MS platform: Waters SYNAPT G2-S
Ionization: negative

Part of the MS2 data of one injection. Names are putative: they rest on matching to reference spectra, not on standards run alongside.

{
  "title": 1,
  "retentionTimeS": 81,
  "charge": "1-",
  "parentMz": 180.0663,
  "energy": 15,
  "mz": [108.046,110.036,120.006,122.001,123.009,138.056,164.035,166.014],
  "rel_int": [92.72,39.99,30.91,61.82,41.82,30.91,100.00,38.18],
  "ion": ["C6H6NO-","","","","","C7H8NO2-","C8H6NO3-",""]
}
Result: Ion formula probably C9H10NO3-. Possibly formed in the source. Confidence 0.65.

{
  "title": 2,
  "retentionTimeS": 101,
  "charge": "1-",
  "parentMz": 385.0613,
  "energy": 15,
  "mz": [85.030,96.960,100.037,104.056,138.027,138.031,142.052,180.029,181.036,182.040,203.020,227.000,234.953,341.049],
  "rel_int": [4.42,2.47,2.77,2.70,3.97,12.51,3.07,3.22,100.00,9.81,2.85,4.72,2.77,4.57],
  "ion": ["C4H5O2-","","","","","","","","","","","","",""]
}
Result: Ion formula C12H10N8NaO6-; adduct and structure open. Another ion of the same compound would help confirm this. Confidence 0.95.

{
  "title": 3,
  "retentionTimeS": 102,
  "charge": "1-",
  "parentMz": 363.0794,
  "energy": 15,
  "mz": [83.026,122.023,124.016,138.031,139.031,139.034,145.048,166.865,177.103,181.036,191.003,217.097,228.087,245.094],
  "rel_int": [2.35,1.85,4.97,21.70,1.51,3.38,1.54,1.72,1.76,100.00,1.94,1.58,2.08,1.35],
  "ion": ["","","C4H2N3O2-","C5H4N3O2-","","","","","","C6H5N4O3-","","","",""]
}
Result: Ion formula C12H11N8O6-; adduct and structure open. Another ion of the same compound would help confirm this. Confidence 0.93.

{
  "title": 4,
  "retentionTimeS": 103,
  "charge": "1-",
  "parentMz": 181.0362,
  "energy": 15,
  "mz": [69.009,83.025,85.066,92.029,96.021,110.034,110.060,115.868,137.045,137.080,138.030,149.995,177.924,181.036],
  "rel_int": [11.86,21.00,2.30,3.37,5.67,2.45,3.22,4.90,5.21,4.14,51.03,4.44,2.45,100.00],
  "ion": ["C2HN2O-","C3H3N2O-","","","C3H2N3O-","","","","","","C5H4N3O2-","","","precursor"]
}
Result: Ion formula C6H5N4O3-; adduct and structure open. Confidence 0.92.

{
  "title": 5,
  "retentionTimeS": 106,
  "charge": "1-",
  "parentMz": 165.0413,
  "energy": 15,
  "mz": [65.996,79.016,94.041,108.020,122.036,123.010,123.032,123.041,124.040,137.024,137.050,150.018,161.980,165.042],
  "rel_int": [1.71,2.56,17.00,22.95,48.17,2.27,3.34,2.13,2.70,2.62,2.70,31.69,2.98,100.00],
  "ion": ["","","C4H4N3-","C4H2N3O-","C5H4N3O-","","","","","","","","","precursor"]
}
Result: Ion formula C6H5N4O2-; adduct and structure open. Confidence 0.98.

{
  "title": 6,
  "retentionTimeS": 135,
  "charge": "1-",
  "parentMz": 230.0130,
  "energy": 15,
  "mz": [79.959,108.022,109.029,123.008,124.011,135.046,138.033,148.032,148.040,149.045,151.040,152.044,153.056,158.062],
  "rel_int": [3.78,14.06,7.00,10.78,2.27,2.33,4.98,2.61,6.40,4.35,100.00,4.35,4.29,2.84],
  "ion": ["","","C6H5O2-","","","","","","C8H6NO2-","","C8H7O3-","","",""]
}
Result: Ion C8H8NO5S-, likely [M-H]- of C8H9NO5S; structure open. Confidence 0.94.

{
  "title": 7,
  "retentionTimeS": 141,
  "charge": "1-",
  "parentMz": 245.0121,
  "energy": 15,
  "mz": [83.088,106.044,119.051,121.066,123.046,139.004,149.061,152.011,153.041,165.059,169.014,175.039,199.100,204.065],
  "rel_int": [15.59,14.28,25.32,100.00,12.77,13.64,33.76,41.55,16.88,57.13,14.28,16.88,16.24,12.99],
  "ion": ["","","C8H7O-","C8H9O-","C7H7O2-","","C9H9O2-","","","","C7H5O5-","","",""]
}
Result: Ion C9H9O6S-, likely [M-H]- of C9H10O6S; structure open. Confidence 0.93.
Structure candidates for C9H10O6S [M-H]-, most likely first: 3-(3-Hydroxyphenyl)propionic acid sulfate, O=C(O)CCc1cccc(OS(=O)(=O)O)c1 (0.30) | 3-[4-(sulfooxy)phenyl]propanoic acid, O=C(O)CCc1ccc(OS(=O)(=O)O)cc1 (0.04) | not listed (0.66)

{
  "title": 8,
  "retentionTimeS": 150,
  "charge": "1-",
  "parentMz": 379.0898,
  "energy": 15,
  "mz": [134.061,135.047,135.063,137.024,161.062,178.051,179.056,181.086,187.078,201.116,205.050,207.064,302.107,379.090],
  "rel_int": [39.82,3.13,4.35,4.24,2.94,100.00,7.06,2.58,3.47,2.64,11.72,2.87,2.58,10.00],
  "ion": ["","","","C7H5O3-","","","","","","","C11H9O4-","","","precursor"]
}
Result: Ion C18H14F3N2O4-, likely [M-H]- of C18H15F3N2O4; structure open. Confidence 0.94.

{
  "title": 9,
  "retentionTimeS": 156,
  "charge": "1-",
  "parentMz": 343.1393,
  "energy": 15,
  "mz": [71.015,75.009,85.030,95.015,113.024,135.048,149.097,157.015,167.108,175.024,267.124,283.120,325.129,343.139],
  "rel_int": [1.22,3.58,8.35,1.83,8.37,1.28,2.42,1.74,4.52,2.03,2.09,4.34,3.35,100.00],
  "ion": ["C3H3O2-","C2H3O3-","C4H5O2-","C5H3O2-","C5H5O3-","","C10H13O-","C6H5O5-","C10H15O2-","C6H7O6-","C14H19O5-","C14H19O6-","C16H21O7-","precursor"]
}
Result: Ion formula C16H23O8-; adduct and structure open. Confidence 0.98.

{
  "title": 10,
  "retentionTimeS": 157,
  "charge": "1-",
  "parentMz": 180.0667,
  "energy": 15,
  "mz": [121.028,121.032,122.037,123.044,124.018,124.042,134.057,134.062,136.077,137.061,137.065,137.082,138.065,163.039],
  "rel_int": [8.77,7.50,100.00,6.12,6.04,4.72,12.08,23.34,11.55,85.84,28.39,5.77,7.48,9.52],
  "ion": ["","","","","","","","C8H8NO-","C8H10NO-","C8H9O2-","","","","C9H7O3-"]
}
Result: Ion formula C9H10NO3-; adduct and structure open. Confidence 1.00.

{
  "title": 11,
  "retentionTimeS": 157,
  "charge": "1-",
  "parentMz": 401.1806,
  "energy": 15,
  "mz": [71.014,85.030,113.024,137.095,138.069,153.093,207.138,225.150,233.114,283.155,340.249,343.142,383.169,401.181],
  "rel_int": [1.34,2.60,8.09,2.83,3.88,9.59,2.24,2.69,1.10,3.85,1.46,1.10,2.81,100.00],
  "ion": ["C3H3O2-","C4H5O2-","C5H5O3-","","","C9H13O2-","C13H19O2-","C13H21O3-","","C15H23O5-","","C16H23O8-","C19H27O8-","precursor"]
}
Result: Ion C19H29O9-, likely [M-H]- of C19H30O9; structure open. Confidence 0.93.

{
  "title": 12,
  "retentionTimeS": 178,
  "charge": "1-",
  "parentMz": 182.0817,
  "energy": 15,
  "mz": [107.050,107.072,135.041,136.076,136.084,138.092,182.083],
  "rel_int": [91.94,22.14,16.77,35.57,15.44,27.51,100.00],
  "ion": ["C7H7O-","","","C8H10NO-","","C8H12NO-","precursor"]
}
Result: Ion formula C9H12NO3-; adduct and structure open. Confidence 0.97.

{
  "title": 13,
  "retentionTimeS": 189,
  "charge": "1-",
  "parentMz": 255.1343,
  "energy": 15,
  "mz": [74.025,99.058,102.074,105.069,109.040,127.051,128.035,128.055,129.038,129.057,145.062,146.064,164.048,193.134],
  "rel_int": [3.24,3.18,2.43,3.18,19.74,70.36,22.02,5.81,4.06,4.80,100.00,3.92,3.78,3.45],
  "ion": ["","","","","C5H5N2O-","C5H7N2O2-","C5H6NO3-","","","C6H9O3-","C5H9N2O3-","","",""]
}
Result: Ion C12H19N2O4-, likely [M-H]- of C12H20N2O4; structure open. Class: Carboxylic acids and derivatives. Confidence 0.96.
Structure candidates for C12H20N2O4 [M-H]-, most likely first: 5-amino-2-(hept-3-enoylamino)-5-oxopentanoic acid, CCCC=CCC(=O)NC(CCC(N)=O)C(=O)O (in silico) (0.14) | N(2)-[(2E)-3-methylhex-2-enoyl]-glutamine, CCCC(C)=CC(=O)NC(CCC(N)=O)C(=O)O (0.11) | not listed (0.75)

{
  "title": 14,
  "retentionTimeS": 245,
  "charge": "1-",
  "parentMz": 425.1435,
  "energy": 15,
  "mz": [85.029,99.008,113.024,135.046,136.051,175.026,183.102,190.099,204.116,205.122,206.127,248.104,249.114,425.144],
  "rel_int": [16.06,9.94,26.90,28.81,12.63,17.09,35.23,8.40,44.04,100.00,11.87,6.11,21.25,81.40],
  "ion": ["C4H5O2-","C4H3O3-","C5H5O3-","C8H7O2-","","C6H7O6-","C10H15O3-","","","C13H17O2-","","","C14H17O4-","precursor"]
}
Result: Ion C20H25O10-, likely [M-H]- of C20H26O10; structure open. Confidence 0.94.
Structure candidates for C20H26O10 [M-H]-, most likely first: delta-CEHC glucuronide, Cc1cc(OC2OC(C(=O)O)C(O)C(O)C2O)cc2c1OC(C)(CCC(=O)O)CC2 (0.43) | CC(=CCC(=O)O)CCc1cc(O)c(C)cc1OC1OC(C(=O)O)C(O)C(O)C1O (in silico) (0.04) | not listed (0.53)

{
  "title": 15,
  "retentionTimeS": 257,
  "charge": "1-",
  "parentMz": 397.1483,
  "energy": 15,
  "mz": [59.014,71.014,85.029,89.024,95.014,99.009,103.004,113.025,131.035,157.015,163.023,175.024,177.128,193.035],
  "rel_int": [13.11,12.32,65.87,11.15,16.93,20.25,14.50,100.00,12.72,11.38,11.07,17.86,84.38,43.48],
  "ion": ["C2H3O2-","C3H3O2-","C4H5O2-","C3H5O3-","C5H3O2-","C4H3O3-","C3H3O4-","C5H5O3-","C5H7O4-","C6H5O5-","","C6H7O6-","C12H17O-","C6H9O7-"]
}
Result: Ion C19H25O9-, likely [M-H]- of C19H26O9; structure open. Confidence 0.98.
Structure candidates for C19H26O9 [M-H]-, most likely first: COc1ccc(CC(OC2OC(C(=O)O)C(O)C(O)C2O)C(=O)C(C)C)cc1 (0.06) | CC(C(=O)OC1OC(C(=O)O)C(O)C(O)C1O)c1ccc(C(O)C(C)C)cc1 (in silico) (0.05) | not listed (0.89)

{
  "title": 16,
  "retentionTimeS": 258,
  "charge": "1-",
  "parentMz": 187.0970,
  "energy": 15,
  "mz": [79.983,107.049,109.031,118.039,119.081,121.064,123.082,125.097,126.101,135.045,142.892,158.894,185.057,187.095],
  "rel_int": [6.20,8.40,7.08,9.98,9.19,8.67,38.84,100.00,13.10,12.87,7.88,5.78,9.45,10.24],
  "ion": ["","C7H7O-","","","","","C8H11O-","C8H13O-","","C8H7O2-","","","",""]
}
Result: Ion C9H15O4-, likely [M-H]- of C9H16O4; structure open. Class: Fatty Acyls. Confidence 0.93.
Structure candidates for C9H16O4 [M-H]-, most likely first: Azelaic acid, O=C(O)CCCCCCCC(=O)O (0.44) | not listed (0.56)

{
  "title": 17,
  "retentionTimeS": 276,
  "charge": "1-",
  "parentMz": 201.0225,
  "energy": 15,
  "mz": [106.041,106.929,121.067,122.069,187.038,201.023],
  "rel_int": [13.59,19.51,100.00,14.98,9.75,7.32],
  "ion": ["","","C8H9O-","","","precursor"]
}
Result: Ion C8H9O4S-, likely [M-H]- of C8H10O4S; structure open. Confidence 0.96.
Structure candidates for C8H10O4S [M-H]-, most likely first: 3-ethylphenyl sulfate, CCc1cccc(OS(=O)(=O)O)c1 (0.15) | 4-ethylphenyl hydrogen sulfate, CCc1ccc(OS(=O)(=O)O)cc1 (0.10) | not listed (0.75)

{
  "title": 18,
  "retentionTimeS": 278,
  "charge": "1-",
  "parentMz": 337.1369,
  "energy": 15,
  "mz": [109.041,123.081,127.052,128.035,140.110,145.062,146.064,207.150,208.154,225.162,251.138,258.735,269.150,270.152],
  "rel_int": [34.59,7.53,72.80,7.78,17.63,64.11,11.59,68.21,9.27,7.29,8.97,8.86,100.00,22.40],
  "ion": ["C5H5N2O-","C8H11O-","","C5H6NO3-","","","","C12H19N2O-","","C12H21N2O2-","C11H20N2NaO3-","","",""]
}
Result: Ion C14H22N2NaO6-, likely [M-H+HCOONa]- of C13H22N2O4; structure open. Another ion of the same compound would help confirm this. Confidence 0.92.

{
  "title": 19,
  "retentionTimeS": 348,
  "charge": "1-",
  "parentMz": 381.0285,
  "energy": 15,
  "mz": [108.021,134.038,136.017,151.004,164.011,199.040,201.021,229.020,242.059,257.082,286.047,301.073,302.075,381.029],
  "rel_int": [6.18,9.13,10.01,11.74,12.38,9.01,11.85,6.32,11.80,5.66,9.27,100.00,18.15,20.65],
  "ion": ["","","","","","C12H7O3-","","C9H9O5S-","","C15H13O4-","","C16H13O6-","","precursor"]
}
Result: Ion C16H13O9S-, likely [M-H]- of C16H14O9S; structure open. Confidence 0.98.
Structure candidates for C16H14O9S [M-H]-, most likely first: hesperetin 3'-O-sulfate, COc1ccc(C2CC(=O)c3c(O)cc(O)cc3O2)cc1OS(=O)(=O)O (0.11) | COc1cc(C2CC(=O)c3c(O)cc(O)cc3O2)ccc1OS(=O)(=O)O (in silico) (0.03) | not listed (0.86)

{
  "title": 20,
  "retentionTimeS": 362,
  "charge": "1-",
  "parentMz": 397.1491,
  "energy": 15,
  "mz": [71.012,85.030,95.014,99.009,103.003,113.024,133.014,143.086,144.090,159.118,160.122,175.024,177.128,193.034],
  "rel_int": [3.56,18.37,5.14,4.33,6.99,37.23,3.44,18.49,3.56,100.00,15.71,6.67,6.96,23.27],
  "ion": ["","C4H5O2-","C5H3O2-","C4H3O3-","C3H3O4-","C5H5O3-","","C11H11-","","C12H15-","","C6H7O6-","C12H17O-","C6H9O7-"]
}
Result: Ion C19H25O9-, likely [M-H]- of C19H26O9; structure open. Confidence 0.98.

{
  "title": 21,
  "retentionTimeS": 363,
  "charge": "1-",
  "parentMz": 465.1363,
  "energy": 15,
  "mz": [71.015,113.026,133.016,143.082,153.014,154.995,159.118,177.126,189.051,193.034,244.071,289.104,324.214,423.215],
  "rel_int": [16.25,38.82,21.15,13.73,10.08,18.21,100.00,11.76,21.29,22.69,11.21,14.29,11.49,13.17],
  "ion": ["C3H3O2-","C5H5O3-","C4H5O5-","","","C4H4NaO5-","C12H15-","C10H18NaO-","","","","C14H18NaO5-","",""]
}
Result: Ion formula C20H26NaO11-; adduct and structure open. Another ion of the same compound would help confirm this. Confidence 0.93.

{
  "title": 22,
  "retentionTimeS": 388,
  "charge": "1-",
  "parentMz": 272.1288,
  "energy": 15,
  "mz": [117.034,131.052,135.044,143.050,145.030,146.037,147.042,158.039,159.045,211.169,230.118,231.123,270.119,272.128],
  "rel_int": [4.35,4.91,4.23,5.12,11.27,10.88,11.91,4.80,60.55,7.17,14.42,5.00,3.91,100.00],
  "ion": ["C8H5O-","C9H7O-","C8H7O2-","C10H7O-","C9H5O2-","","","","C10H7O2-","","C14H16NO2-","","","precursor"]
}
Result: Ion formula C16H18NO3-; adduct and structure open. Confidence 1.00.

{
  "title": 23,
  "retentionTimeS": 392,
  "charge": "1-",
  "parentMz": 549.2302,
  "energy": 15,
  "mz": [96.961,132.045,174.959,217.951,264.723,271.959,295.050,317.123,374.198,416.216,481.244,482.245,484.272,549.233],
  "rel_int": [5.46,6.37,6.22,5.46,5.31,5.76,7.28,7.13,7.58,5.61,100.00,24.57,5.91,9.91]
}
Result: Ion C26H38NaO11-, likely [M-H+HCOONa]- of C25H38O9; structure open. Another ion of the same compound would help confirm this. Confidence 0.91.

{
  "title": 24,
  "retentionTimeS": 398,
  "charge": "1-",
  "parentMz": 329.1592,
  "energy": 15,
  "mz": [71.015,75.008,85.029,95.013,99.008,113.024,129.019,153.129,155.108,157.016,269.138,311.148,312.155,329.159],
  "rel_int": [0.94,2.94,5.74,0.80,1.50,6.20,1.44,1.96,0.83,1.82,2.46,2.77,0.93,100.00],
  "ion": ["C3H3O2-","C2H3O3-","C4H5O2-","C5H3O2-","C4H3O3-","C5H5O3-","C5H5O4-","C10H17O-","C9H15O2-","","C14H21O5-","C16H23O6-","","precursor"]
}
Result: Ion formula C16H25O7-; adduct and structure open. Confidence 1.00.

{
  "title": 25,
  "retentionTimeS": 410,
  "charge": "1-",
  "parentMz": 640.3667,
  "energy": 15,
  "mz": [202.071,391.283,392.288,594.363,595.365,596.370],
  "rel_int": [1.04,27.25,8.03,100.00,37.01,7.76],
  "ion": ["","C24H39O4-","","C32H52NO9-","",""]
}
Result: Ion formula C33H54NO11-; adduct and structure open. Class: Steroids and steroid derivatives. Confidence 1.00.

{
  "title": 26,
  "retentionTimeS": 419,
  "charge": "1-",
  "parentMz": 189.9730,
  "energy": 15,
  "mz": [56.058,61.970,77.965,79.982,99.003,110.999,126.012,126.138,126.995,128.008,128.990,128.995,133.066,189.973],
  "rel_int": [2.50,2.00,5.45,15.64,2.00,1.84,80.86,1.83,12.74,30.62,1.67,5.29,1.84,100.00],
  "ion": ["","","","","","","C6H5ClN-","","C6H4ClO-","","","","","precursor"]
}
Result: Ion C6H5ClNO2S-, likely [M-H]- of C6H6ClNO2S; structure open. Confidence 0.98.
Structure candidates for C6H6ClNO2S [M-H]-, most likely first: 4-Chlorobenzenesulfonamide, NS(=O)(=O)c1ccc(Cl)cc1 (0.17) | not listed (0.83)

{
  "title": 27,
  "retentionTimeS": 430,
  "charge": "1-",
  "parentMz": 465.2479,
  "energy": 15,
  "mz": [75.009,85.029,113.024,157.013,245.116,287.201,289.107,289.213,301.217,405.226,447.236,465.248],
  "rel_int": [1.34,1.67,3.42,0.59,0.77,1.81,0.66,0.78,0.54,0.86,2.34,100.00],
  "ion": ["C2H3O3-","C4H5O2-","C5H5O3-","","","","","","","C23H33O6-","C25H35O7-","precursor"]
}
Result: C25H38O8, [M-H]-: Androsterone glucuronide or an isomer (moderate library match). CC12CCC3C(CCC4CC(OC5OC(C(=O)O)C(O)C(O)C5O)CCC43C)C1CCC2=O

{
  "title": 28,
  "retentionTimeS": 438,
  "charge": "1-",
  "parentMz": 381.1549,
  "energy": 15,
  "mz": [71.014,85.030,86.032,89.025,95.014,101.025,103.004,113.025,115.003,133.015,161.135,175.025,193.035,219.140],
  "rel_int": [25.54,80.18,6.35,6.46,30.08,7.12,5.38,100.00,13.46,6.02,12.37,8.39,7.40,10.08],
  "ion": ["C3H3O2-","C4H5O2-","","C3H5O3-","C5H3O2-","C4H5O3-","C3H3O4-","C5H5O3-","C4H3O4-","C4H5O5-","C12H17-","C6H7O6-","C6H9O7-","C14H19O2-"]
}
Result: Ion C19H25O8-, likely [M-H]- of C19H26O8; structure open. Class: Organooxygen compounds. Confidence 0.97.
Structure candidates for C19H26O8 [M-H]-, most likely first: CC(C)Cc1ccc(C(C)C(=O)OC2OC(C(=O)O)C(O)C(O)C2O)cc1 (0.50) | not listed (0.50)

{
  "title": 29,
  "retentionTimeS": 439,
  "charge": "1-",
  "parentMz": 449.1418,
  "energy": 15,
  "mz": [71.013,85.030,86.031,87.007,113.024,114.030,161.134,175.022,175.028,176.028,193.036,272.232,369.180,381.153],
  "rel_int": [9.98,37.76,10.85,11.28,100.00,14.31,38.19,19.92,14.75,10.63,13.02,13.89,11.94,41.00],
  "ion": ["C3H3O2-","C4H5O2-","","CH4NaO3-","C5H5O3-","","C12H17-","C4H8NaO6-","","","C6H9O7-","","",""]
}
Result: Ion C20H26NaO10-, likely [M-H+HCOONa]- of C19H26O8; structure open. Another ion of the same compound would help confirm this. Confidence 0.92.

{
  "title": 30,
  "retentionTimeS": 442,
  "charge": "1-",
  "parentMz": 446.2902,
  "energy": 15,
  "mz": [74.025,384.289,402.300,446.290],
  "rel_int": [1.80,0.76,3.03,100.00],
  "ion": ["C2H4NO2-","C25H38NO2-","C25H40NO3-","precursor"]
}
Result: Ion C26H40NO5-, likely [M-H]- of C26H41NO5; structure open. Confidence 0.95.
Structure candidates for C26H41NO5 [M-H]-, most likely first: 7-oxo-glycolithocholate, CC(CCC(=O)NCC(=O)O)C1CCC2C3C(=O)CC4CC(O)CCC4(C)C3CCC12C (0.08) | CC(CCC(=O)NCC(=O)O)C1CCC2C3CCC4CC(=O)CCC4(C)C3CC(O)C12C (in silico) (0.03) | not listed (0.89)

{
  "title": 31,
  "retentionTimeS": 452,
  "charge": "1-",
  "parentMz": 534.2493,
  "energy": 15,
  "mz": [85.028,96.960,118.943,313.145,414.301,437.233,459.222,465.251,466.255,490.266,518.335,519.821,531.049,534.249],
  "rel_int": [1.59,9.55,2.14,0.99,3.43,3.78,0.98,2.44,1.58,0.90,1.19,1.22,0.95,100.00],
  "ion": ["C2H6NaO2-","HO4S-","","","C24H41NNaO3-","","","","","","","","","precursor"]
}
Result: Ion formula C26H41NNaO7S-; adduct and structure open. Another ion of the same compound would help confirm this. Confidence 0.98.

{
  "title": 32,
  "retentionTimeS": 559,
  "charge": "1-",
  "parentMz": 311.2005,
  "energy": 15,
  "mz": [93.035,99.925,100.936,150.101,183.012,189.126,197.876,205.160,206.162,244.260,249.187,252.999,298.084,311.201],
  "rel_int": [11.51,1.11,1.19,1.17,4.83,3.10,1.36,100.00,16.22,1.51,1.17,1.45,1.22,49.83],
  "ion": ["C6H5O-","","","","","","","C14H21O-","","","","","","precursor"]
}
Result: Ion C21H27O2-, likely [M-H]- of C21H28O2; structure open. Confidence 0.98.
Structure candidates for C21H28O2 [M-H]-, most likely first: CC(C)(C)c1cc(Cc2ccccc2O)c(O)c(C(C)(C)C)c1 (in silico) (0.14) | 2,6-ditert-butyl-4-[(2-hydroxyphenyl)methyl]phenol, CC(C)(C)c1cc(Cc2ccccc2O)cc(C(C)(C)C)c1O (0.09) | not listed (0.77)

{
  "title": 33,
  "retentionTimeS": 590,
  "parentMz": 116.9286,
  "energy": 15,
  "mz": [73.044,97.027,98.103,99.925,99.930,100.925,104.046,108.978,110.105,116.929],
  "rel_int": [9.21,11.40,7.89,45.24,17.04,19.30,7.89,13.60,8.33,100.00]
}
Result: Unassigned.

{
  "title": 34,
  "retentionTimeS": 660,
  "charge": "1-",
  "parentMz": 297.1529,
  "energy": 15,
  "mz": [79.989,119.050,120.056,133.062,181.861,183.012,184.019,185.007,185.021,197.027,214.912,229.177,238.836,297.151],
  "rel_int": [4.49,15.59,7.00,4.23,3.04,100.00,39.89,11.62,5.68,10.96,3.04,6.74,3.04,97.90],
  "ion": ["","C8H7O-","","","","C8H7O3S-","","","","C9H9O3S-","","","","precursor"]
}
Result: Ion C16H25O3S-, likely [M-H]- of C16H26O3S; structure open. Confidence 0.95.
Structure candidates for C16H26O3S [M-H]-, most likely first: 4-decan-5-ylbenzenesulfonic acid, CCCCCC(CCCC)c1ccc(S(=O)(=O)O)cc1 (0.13) | 4-decan-3-ylbenzenesulfonic acid, CCCCCCCC(CC)c1ccc(S(=O)(=O)O)cc1 (0.04) | C10-LAS, CCCCCCC(CCC)c1ccc(S(=O)(=O)O)cc1 (0.04) | not listed (0.79)
